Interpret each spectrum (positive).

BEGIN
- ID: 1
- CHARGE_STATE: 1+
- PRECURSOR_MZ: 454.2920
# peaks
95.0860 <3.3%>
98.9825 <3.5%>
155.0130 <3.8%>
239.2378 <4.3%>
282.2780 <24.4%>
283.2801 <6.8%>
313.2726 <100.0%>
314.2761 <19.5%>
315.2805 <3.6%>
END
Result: Fragments are those of a lysophosphatidylethanolamine. Mass fits LPE 16:0, C21H44NO7P, as [M+H]+. Observed at 6.7 min.
Fragment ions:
- 282.2780: C18H36NO+
- 313.2726: C19H37O3+

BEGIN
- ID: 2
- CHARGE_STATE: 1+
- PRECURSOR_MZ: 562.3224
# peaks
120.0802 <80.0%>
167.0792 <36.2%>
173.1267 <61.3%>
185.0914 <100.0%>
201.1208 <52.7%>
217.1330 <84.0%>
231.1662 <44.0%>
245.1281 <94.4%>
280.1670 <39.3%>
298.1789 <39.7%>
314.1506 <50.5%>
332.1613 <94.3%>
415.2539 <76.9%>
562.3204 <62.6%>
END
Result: C28H44N5O7+; most likely C28H43N5O7 as [M+H]+. No structure assigned. Confidence 0.99. Observed at 4.0 min.
Chance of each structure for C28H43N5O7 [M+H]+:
- CCC(C)C(NC(=O)C(CO)NC(=O)C1CCCN1C(=O)C(N)Cc1ccccc1)C(=O)NC(C(=O)O)C(C)C (in silico): 7%
- CC(C)CC(NC(=O)C(CO)NC(=O)C1CCCN1C(=O)C(N)Cc1ccccc1)C(=O)NC(C(=O)O)C(C)C (in silico): 5%
- other: 88%
Fragment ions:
- 120.0802: C8H10N+
- 167.0792: C6H9N5O+•
- 173.1267: C8H17N2O2+
- 185.0914: C8H13N2O3+
- 280.1670: C19H22NO+
- 298.1789: C19H24NO2+
- 562.3204: C28H44N5O7+ (precursor)

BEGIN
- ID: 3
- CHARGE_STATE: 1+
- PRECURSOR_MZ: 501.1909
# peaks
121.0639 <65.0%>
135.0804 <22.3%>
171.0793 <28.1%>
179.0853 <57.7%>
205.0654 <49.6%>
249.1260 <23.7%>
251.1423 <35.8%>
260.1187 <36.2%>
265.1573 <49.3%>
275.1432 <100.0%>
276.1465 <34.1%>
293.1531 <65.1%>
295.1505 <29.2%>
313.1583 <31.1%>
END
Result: Level 2: Fluticasone propionate | C25H31F3O5S | [M+H]+ | O=C1C=CC2(C)C(=C1)C(F)CC1C3CC(C)C(OC(=O)CC)(C(=O)SCF)C3(C)CC(O)C12F. Observed at 6.6 min.
Fragment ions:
- 121.0639: C8H9O+
- 171.0793: C12H11O+
- 179.0853: C11H12FO+
- 251.1423: C15H20FO2+

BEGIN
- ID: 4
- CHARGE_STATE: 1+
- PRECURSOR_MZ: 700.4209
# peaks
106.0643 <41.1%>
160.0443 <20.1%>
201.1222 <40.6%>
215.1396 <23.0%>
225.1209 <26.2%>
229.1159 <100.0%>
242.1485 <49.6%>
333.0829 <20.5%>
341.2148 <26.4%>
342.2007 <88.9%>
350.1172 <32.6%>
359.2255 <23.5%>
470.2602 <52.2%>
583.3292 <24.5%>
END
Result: Composition C32H58N7O10+; not identified further. Confidence 0.96. Observed at 4.4 min.
Fragment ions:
- 106.0643: C7H8N+
- 201.1222: C9H17N2O3+
- 215.1396: C13H17N3+•
- 225.1209: C11H17N2O3+
- 229.1159: C10H17N2O4+
- 242.1485: C11H20N3O3+
- 359.2255: C16H31N4O5+
- 470.2602: C23H38N2O8+•
- 583.3292: C28H47N4O9+

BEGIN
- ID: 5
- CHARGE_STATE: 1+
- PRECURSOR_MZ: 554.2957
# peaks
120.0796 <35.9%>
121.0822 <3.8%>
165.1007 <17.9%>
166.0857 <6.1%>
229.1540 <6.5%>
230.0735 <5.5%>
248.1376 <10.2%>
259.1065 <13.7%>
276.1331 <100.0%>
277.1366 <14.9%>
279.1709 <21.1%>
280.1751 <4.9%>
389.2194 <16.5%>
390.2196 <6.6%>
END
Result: C29H40N5O6+; most likely C29H39N5O6 as [M+H]+. No structure assigned. Confidence 0.99. Observed at 4.3 min.
Chance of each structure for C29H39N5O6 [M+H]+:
- CC(C)CC(NC(=O)C(CCC(N)=O)NC(=O)C(N)Cc1ccccc1)C(=O)NC(Cc1ccccc1)C(=O)O (in silico): 15%
- CCC(C)C(NC(=O)C(CCC(N)=O)NC(=O)C(N)Cc1ccccc1)C(=O)NC(Cc1ccccc1)C(=O)O (in silico): 6%
- other: 79%
Fragment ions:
- 120.0796: C8H10N+
- 165.1007: C9H13N2O+
- 166.0857: C9H12NO2+
- 248.1376: C13H18N3O2+
- 259.1065: C14H15N2O3+
- 276.1331: C14H18N3O3+
- 279.1709: C18H21N3+•
- 389.2194: C25H29N2O2+

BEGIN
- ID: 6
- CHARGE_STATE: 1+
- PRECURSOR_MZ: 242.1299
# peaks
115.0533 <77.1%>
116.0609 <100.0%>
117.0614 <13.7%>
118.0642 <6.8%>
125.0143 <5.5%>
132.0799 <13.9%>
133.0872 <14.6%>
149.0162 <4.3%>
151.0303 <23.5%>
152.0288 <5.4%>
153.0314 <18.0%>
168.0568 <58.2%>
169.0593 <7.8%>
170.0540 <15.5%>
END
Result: Best structure, with high confidence: threo-Dihydrobupropion, CC(NC(C)(C)C)C(O)c1cccc(Cl)c1 (C13H20ClNO, [M+H]+). Confidence 0.96. Observed at 4.0 min.
Chance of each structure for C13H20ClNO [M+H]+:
- threo-Dihydrobupropion, CC(NC(C)(C)C)C(O)c1cccc(Cl)c1: 96%
- other: 4%
Fragment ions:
- 115.0533: C9H7+
- 116.0609: C9H8+•
- 125.0143: C7H6Cl+ chlorobenzyl
- 132.0799: C9H10N+
- 168.0568: C9H11ClN+ (C4H10O lost)

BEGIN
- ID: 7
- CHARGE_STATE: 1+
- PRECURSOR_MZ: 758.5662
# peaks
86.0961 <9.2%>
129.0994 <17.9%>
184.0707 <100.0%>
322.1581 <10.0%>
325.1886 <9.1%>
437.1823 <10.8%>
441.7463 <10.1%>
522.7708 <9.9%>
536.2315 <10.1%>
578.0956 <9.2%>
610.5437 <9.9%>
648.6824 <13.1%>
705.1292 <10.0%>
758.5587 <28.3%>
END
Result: PC 34:2, C42H80NO8P, [M+H]+; phosphatidylcholine by its class-specific fragments. Observed at 5.8 min.
Fragment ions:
- 86.0961: C5H12N+
- 758.5587: C42H81NO8P+ (precursor)

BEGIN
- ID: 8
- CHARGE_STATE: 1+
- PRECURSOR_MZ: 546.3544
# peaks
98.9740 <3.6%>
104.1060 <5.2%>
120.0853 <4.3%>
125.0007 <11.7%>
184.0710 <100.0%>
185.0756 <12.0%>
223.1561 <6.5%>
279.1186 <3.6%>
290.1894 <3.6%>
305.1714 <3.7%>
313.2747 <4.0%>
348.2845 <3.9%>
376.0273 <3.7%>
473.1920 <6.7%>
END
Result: [M+H]+ of LPC 20:3, C28H52NO7P (rule-based lipid annotation). Observed at 6.7 min.
Fragment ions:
- 104.1060: C5H14NO+

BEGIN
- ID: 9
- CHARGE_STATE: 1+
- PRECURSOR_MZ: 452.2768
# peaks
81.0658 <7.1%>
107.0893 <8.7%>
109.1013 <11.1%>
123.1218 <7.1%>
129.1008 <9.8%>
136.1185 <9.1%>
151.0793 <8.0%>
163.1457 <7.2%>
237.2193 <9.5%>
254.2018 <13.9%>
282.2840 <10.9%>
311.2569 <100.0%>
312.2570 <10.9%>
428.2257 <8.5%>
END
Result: lysophosphatidylethanolamine; LPE 16:1; C21H42NO7P; [M+H]+. Observed at 6.2 min.
Fragment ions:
- 109.1013: C8H13+
- 237.2193: C16H29O+
- 311.2569: C19H35O3+

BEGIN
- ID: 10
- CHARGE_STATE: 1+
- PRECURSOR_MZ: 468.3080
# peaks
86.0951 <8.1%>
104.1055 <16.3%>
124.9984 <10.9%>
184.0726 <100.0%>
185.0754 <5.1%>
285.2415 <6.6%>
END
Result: [M+H]+ of LPC 14:0, C22H46NO7P (rule-based lipid annotation). Observed at 6.2 min.
Fragment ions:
- 86.0951: C5H12N+
- 104.1055: C5H14NO+
- 124.9984: C2H6O4P+
- 285.2415: C17H33O3+

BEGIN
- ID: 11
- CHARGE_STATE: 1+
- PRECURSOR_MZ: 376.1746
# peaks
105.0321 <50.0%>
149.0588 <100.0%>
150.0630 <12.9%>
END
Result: Best structure, with high confidence: Triethylene glycol dibenzoate, O=C(OCCOCCOCCOC(=O)c1ccccc1)c1ccccc1 (C20H22O6, [M+NH4]+). Confidence 0.97. Observed at 6.4 min.
Chance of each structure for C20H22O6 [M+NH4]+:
- Triethylene glycol dibenzoate, O=C(OCCOCCOCCOC(=O)c1ccccc1)c1ccccc1: 97%
- other: 3%
Fragment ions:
- 105.0321: C7H5O+ benzoyl
- 149.0588: C9H9O2+ (*CCOC(=O)c1ccccc1)

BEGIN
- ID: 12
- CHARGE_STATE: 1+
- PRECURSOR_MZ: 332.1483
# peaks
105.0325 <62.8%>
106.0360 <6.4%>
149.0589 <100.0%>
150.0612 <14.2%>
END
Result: Best structure, with high confidence: Diethylene glycol dibenzoate, O=C(OCCOCCOC(=O)c1ccccc1)c1ccccc1 (C18H18O5, [M+NH4]+). Confidence 0.97. Observed at 6.4 min.
Chance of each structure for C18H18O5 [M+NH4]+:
- Diethylene glycol dibenzoate, O=C(OCCOCCOC(=O)c1ccccc1)c1ccccc1: 97%
- other: 3%
Fragment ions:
- 105.0325: C7H5O+ benzoyl
- 149.0589: C9H9O2+ (*CCOC(=O)c1ccccc1)

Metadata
Organism or sample type: Homo sapiens
Mass spectrometer: maXis
Study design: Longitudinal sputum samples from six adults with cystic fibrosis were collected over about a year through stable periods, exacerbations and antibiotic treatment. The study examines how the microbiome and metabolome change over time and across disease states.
Material: sputum
Extract: ethyl acetate and methanol
Method: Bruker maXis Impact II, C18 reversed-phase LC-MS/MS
Clinical group: cystic fibrosis
Dataset: Longitudinal CF Sputum Samples
Keywords: Cystic Fibrosis
MassIVE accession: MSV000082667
